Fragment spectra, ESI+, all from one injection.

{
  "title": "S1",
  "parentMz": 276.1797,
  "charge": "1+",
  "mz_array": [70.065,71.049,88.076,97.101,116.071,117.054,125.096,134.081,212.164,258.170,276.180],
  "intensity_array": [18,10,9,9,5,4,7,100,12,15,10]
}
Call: Ion C13H26NO5+, likely [M+H]+ of C13H25NO5; structure open. It comes off at 184 s.
Annotated peaks: 70.065 = C4H8N+; 71.049 = C4H7O+; 88.076 = C4H10NO+; 97.101 = C7H13+; 116.071 = C5H10NO2+; 117.054 = C5H9O3+; 125.096 = C8H13O+; 134.081 = C5H12NO3+; 212.164 = C12H22NO2+; 258.170 = C13H24NO4+; 276.180 = precursor

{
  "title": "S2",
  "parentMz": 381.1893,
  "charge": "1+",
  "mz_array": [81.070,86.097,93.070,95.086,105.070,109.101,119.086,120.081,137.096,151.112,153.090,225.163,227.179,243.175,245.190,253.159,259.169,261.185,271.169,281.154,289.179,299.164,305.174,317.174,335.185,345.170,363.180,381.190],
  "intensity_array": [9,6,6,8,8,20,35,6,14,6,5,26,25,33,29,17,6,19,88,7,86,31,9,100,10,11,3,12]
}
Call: Ion C20H29O7+, likely [M+H]+ of C20H28O7; structure open. It comes off at 190 s.
Annotated peaks: 81.070 = C6H9+; 93.070 = C7H9+; 95.086 = C7H11+; 105.070 = C8H9+; 109.101 = C8H13+; 119.086 = C9H11+; 137.096 = C9H13O+; 151.112 = C10H15O+; 153.090 = C9H13O2+; 225.163 = C17H21+; 227.179 = C17H23+; 243.175 = C17H23O+; 245.190 = C17H25O+; 253.159 = C18H21O+; 259.169 = C17H23O2+; 261.185 = C17H25O2+; 271.169 = C18H23O2+; 281.154 = C19H21O2+; 289.179 = C18H25O3+; 299.164 = C19H23O3+; 305.174 = C18H25O4+; 317.174 = C19H25O4+; 335.185 = C19H27O5+; 345.170 = C20H25O5+; 381.190 = precursor

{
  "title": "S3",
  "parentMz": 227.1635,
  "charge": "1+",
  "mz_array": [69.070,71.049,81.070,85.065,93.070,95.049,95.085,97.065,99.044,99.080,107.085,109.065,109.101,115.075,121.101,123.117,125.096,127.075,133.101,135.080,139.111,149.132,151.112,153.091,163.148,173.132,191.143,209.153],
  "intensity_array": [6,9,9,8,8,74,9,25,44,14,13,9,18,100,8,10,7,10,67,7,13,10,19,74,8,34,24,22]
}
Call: Ion C13H23O3+, likely [M+H]+ of C13H22O3; structure open. It comes off at 193 s.
Annotated peaks: 69.070 = C5H9+; 71.049 = C4H7O+; 81.070 = C6H9+; 85.065 = C5H9O+; 93.070 = C7H9+; 95.049 = C6H7O+; 95.085 = C7H11+; 97.065 = C6H9O+; 99.044 = C5H7O2+; 99.080 = C6H11O+; 107.085 = C8H11+; 109.065 = C7H9O+; 109.101 = C8H13+; 115.075 = C6H11O2+; 121.101 = C9H13+; 123.117 = C9H15+; 125.096 = C8H13O+; 127.075 = C7H11O2+; 133.101 = C10H13+; 139.111 = C9H15O+; 149.132 = C11H17+; 151.112 = C10H15O+; 153.091 = C9H13O2+; 163.148 = C12H19+; 173.132 = C13H17+; 191.143 = C13H19O+; 209.153 = C13H21O2+

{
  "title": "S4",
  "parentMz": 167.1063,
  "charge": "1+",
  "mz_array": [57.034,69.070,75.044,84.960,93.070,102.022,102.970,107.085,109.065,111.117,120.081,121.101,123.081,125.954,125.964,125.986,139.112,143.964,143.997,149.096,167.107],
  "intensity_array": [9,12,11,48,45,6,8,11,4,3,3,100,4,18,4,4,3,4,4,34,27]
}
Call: Ion formula C10H15O2+; adduct and structure open. It comes off at 195 s.
Annotated peaks: 57.034 = C3H5O+; 69.070 = C5H9+; 75.044 = C3H7O2+; 93.070 = C7H9+; 107.085 = C8H11+; 121.101 = C9H13+; 149.096 = C10H13O+; 167.107 = precursor
Ranked candidates for C10H14O2 [M+H]+: 3,6-dimethyl-3a,4,7,7a-tetrahydro-3H-1-benzofuran-2-one, CC1=CCC2C(C1)OC(=O)C2C (0.20); Nepetalactone, CC1=COC(=O)C2C(C)CCC12 (0.04); CC1=CCC2C(C)C(=O)OCC12 (0.03); other (0.73)

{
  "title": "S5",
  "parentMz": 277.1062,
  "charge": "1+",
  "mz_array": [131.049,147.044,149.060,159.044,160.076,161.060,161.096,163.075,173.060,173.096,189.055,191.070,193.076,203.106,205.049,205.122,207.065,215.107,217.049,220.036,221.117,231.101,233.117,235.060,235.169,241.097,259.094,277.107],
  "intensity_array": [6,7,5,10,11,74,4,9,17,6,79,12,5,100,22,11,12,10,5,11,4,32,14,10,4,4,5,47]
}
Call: Ion C15H17O5+, likely [M+H]+ of C15H16O5; structure open. It comes off at 197 s.
Annotated peaks: 131.049 = C9H7O+; 147.044 = C9H7O2+; 149.060 = C9H9O2+; 159.044 = C10H7O2+; 161.060 = C10H9O2+; 163.075 = C10H11O2+; 173.060 = C11H9O2+; 173.096 = C12H13O+; 189.055 = C11H9O3+; 191.070 = C11H11O3+; 203.106 = C13H15O2+; 205.049 = C11H9O4+; 205.122 = C13H17O2+; 207.065 = C11H11O4+; 215.107 = C14H15O2+; 217.049 = C12H9O4+; 220.036 = C11H8O5+•; 231.101 = C14H15O3+; 233.117 = C14H17O3+; 235.060 = C12H11O5+; 277.107 = precursor

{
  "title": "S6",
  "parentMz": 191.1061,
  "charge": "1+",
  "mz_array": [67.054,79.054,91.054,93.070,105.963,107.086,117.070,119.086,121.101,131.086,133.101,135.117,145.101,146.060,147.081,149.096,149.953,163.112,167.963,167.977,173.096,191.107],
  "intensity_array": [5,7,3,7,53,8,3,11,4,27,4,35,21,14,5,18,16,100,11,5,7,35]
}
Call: Ion formula C12H15O2+; adduct and structure open. It comes off at 199 s.
Annotated peaks: 67.054 = C5H7+; 79.054 = C6H7+; 93.070 = C7H9+; 107.086 = C8H11+; 119.086 = C9H11+; 121.101 = C9H13+; 131.086 = C10H11+; 135.117 = C10H15+; 145.101 = C11H13+; 147.081 = C10H11O+; 149.096 = C10H13O+; 163.112 = C11H15O+; 173.096 = C12H13O+; 191.107 = precursor

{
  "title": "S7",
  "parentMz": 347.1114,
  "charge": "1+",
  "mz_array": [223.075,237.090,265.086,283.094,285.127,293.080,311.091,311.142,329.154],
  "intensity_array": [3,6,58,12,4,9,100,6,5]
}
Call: Ion C18H19O7+, likely [M+H]+ of C18H18O7; structure open. It comes off at 200 s.
Annotated peaks: 265.086 = C17H13O3+; 293.080 = C18H13O4+; 311.091 = C18H15O5+
Ranked candidates for C18H18O7 [M+H]+: Icacenone, O=C1CC2C(CC3OC(=O)C4C3C23COC4(O)C(O)C3)c2occc21 (0.10); O=C1OCC(C(O)c2ccc(O)c(O)c2)C1Cc1ccc(O)c(O)c1 (0.06); O=C(O)CCCC1=C(CCCC(=O)O)C(=O)c2c(O)cccc2C1=O (0.03); other (0.81)

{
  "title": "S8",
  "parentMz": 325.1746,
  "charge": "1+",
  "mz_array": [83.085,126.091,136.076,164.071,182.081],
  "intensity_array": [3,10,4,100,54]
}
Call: Best ion formula, uncertain: C16H25N2O5+. This ion alone may not settle the call. It comes off at 204 s.
Annotated peaks: 126.091 = C7H12NO+; 164.071 = C9H10NO2+; 182.081 = C9H12NO3+

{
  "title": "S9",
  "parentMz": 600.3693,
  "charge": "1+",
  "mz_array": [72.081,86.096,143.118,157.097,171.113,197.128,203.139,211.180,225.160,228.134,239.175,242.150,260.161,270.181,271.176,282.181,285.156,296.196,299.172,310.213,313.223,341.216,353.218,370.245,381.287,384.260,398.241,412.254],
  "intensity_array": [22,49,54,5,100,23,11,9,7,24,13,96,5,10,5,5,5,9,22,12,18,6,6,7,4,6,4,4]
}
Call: Ion C27H50N7O8+, likely [M+H]+ of C27H49N7O8; structure open. It comes off at 206 s.
Annotated peaks: 72.081 = C4H10N+; 86.096 = C5H12N+; 143.118 = C7H15N2O+; 157.097 = C7H13N2O2+; 171.113 = C8H15N2O2+; 197.128 = C10H17N2O2+; 203.139 = C9H19N2O3+; 211.180 = C12H23N2O+; 225.160 = C12H21N2O2+; 228.134 = C10H18N3O3+; 239.175 = C13H23N2O2+; 242.150 = C11H20N3O3+; 260.161 = C11H22N3O4+; 270.181 = C13H24N3O3+; 271.176 = C12H23N4O3+; 282.181 = C14H24N3O3+; 285.156 = C12H21N4O4+; 296.196 = C15H26N3O3+; 299.172 = C13H23N4O4+; 310.213 = C16H28N3O3+; 313.223 = C15H29N4O3+; 341.216 = C15H33O8+; 370.245 = C17H32N5O4+

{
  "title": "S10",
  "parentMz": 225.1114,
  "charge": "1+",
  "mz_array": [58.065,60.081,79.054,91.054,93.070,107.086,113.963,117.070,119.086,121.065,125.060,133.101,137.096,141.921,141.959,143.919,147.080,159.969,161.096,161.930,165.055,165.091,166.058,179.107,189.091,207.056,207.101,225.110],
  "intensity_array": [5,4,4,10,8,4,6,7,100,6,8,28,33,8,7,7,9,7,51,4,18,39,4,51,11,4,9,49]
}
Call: Ion C12H17O4+, likely [M+H]+ of C12H16O4; structure open. It comes off at 207 s.
Annotated peaks: 91.054 = C7H7+; 93.070 = C7H9+; 107.086 = C8H11+; 117.070 = C9H9+; 119.086 = C9H11+; 121.065 = C8H9O+; 125.060 = C7H9O2+; 133.101 = C10H13+; 137.096 = C9H13O+; 147.080 = C10H11O+; 161.096 = C11H13O+; 165.055 = C9H9O3+; 165.091 = C10H13O2+; 179.107 = C11H15O2+; 189.091 = C12H13O2+; 207.101 = C12H15O3+; 225.110 = precursor

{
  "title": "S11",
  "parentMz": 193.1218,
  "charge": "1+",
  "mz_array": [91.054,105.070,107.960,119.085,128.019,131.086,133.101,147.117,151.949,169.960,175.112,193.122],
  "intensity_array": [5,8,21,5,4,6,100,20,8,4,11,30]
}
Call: Ion formula C12H17O2+; adduct and structure open. It comes off at 207 s.
Annotated peaks: 91.054 = C7H7+; 105.070 = C8H9+; 119.085 = C9H11+; 131.086 = C10H11+; 133.101 = C10H13+; 147.117 = C11H15+; 175.112 = C12H15O+; 193.122 = precursor

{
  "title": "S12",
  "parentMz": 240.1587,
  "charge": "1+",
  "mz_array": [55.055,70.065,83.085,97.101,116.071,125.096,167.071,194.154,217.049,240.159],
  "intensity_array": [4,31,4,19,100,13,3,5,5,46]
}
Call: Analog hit: 3-hydroxylauroyl proline | CCCCCCCCCC(O)CC(=O)N1CCCC1C(=O)O | [M+H-H2O]+ | delta -56.0626 | -C4H8. Ion formula C13H22NO3+. The formula is firmer than the structure. It comes off at 212 s.
Annotated peaks: 55.055 = C4H7+; 70.065 = C4H8N+; 83.085 = C6H11+; 97.101 = C7H13+; 116.071 = C5H10NO2+; 125.096 = C8H13O+; 194.154 = C12H20NO+; 240.159 = precursor

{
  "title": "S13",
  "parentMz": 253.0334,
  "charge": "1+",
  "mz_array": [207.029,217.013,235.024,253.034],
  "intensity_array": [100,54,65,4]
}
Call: Ion C11H9O7+, likely [M+H]+ of C11H8O7; structure open. It comes off at 221 s.
Annotated peaks: 207.029 = C10H7O5+; 235.024 = C11H7O6+; 253.034 = precursor

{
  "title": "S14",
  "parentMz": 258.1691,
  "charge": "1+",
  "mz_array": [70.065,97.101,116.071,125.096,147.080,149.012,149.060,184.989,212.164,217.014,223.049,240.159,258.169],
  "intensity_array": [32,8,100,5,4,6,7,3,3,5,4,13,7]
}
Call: Ion C13H24NO4+, likely [M+H]+ of C13H23NO4; structure open. It comes off at 221 s.
Annotated peaks: 70.065 = C4H8N+; 97.101 = C7H13+; 116.071 = C5H10NO2+; 125.096 = C8H13O+; 147.080 = C10H11O+; 240.159 = C13H22NO3+; 258.169 = precursor
Ranked candidates for C13H23NO4 [M+H]+: CCCCCC(O)CC(=O)N1CCCC1C(=O)O (in silico) (0.15); other (0.85)

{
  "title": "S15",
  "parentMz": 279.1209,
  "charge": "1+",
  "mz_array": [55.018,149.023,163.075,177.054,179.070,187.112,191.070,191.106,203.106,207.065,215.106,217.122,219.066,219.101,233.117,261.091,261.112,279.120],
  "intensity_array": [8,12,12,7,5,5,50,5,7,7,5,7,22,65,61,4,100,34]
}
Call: Ion C15H19O5+, likely [M+H]+ of C15H18O5; structure open. It comes off at 224 s.
Annotated peaks: 55.018 = C3H3O+; 149.023 = C8H5O3+; 163.075 = C10H11O2+; 177.054 = C10H9O3+; 179.070 = C10H11O3+; 187.112 = C13H15O+; 191.070 = C11H11O3+; 191.106 = C12H15O2+; 203.106 = C13H15O2+; 207.065 = C11H11O4+; 215.106 = C14H15O2+; 217.122 = C14H17O2+; 219.101 = C13H15O3+; 233.117 = C14H17O3+; 261.112 = C15H17O4+; 279.120 = precursor

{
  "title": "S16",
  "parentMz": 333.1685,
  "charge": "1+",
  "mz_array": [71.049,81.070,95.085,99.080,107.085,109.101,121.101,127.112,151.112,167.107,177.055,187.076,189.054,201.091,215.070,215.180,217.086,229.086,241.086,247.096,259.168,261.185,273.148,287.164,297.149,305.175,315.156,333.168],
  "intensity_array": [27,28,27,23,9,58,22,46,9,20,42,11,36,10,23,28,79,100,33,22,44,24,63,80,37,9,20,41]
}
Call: Ion formula C19H25O5+; adduct and structure open. It comes off at 226 s.
Annotated peaks: 71.049 = C4H7O+; 81.070 = C6H9+; 95.085 = C7H11+; 99.080 = C6H11O+; 107.085 = C8H11+; 109.101 = C8H13+; 121.101 = C9H13+; 127.112 = C8H15O+; 151.112 = C10H15O+; 167.107 = C10H15O2+; 177.055 = C10H9O3+; 187.076 = C12H11O2+; 189.054 = C11H9O3+; 201.091 = C13H13O2+; 215.070 = C13H11O3+; 215.180 = C16H23+; 217.086 = C13H13O3+; 229.086 = C14H13O3+; 247.096 = C14H15O4+; 259.168 = C17H23O2+; 261.185 = C17H25O2+; 273.148 = C17H21O3+; 287.164 = C18H23O3+; 297.149 = C19H21O3+; 305.175 = C18H25O4+; 333.168 = precursor

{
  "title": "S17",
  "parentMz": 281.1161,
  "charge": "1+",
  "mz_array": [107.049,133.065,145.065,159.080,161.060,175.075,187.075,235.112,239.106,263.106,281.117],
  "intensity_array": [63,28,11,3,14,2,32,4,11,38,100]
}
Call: Ion formula C18H17O3+; adduct and structure open. It comes off at 227 s.
Annotated peaks: 107.049 = C7H7O+; 133.065 = C9H9O+; 145.065 = C10H9O+; 159.080 = C11H11O+; 161.060 = C10H9O2+; 187.075 = C12H11O2+; 235.112 = C17H15O+; 239.106 = C16H15O2+; 263.106 = C18H15O2+; 281.117 = precursor

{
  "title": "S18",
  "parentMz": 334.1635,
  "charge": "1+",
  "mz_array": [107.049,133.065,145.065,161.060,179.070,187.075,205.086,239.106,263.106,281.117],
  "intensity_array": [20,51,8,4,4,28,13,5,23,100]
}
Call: Ion formula C18H24NO5+; adduct and structure open. It comes off at 227 s.
Annotated peaks: 107.049 = C7H7O+; 133.065 = C9H9O+; 145.065 = C10H9O+; 161.060 = C10H9O2+; 187.075 = C12H11O2+; 205.086 = C12H13O3+; 239.106 = C16H15O2+; 263.106 = C18H15O2+; 281.117 = C18H17O3+

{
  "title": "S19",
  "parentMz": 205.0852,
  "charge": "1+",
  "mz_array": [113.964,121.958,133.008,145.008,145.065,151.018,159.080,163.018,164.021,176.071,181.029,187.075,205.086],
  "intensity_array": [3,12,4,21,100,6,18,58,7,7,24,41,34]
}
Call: Ion formula C12H13O3+; adduct and structure open. It comes off at 228 s.
Annotated peaks: 145.065 = C10H9O+; 159.080 = C11H11O+; 187.075 = C12H11O2+; 205.086 = precursor

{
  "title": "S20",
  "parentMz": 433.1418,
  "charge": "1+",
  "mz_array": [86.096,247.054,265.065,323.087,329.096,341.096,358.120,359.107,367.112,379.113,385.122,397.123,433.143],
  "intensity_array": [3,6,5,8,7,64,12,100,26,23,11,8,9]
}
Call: Level 4: C29H21O4+. It comes off at 228 s.
Annotated peaks: 329.096 = C25H13O+; 358.120 = C23H18O4+•; 359.107 = C26H15O2+; 367.112 = C28H15O+; 379.113 = C29H15O+; 385.122 = C28H17O2+; 397.123 = C29H17O2+; 433.143 = precursor

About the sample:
Species: Pan troglodytes
MS platform: Q Exactive
Study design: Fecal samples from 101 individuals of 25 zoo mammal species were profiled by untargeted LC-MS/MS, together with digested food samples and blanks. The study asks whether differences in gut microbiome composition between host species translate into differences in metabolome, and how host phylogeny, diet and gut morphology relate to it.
Material: feces
Method: LC-MS/MS, Q Exactive, DDA
Extract: 50% methanol
Project: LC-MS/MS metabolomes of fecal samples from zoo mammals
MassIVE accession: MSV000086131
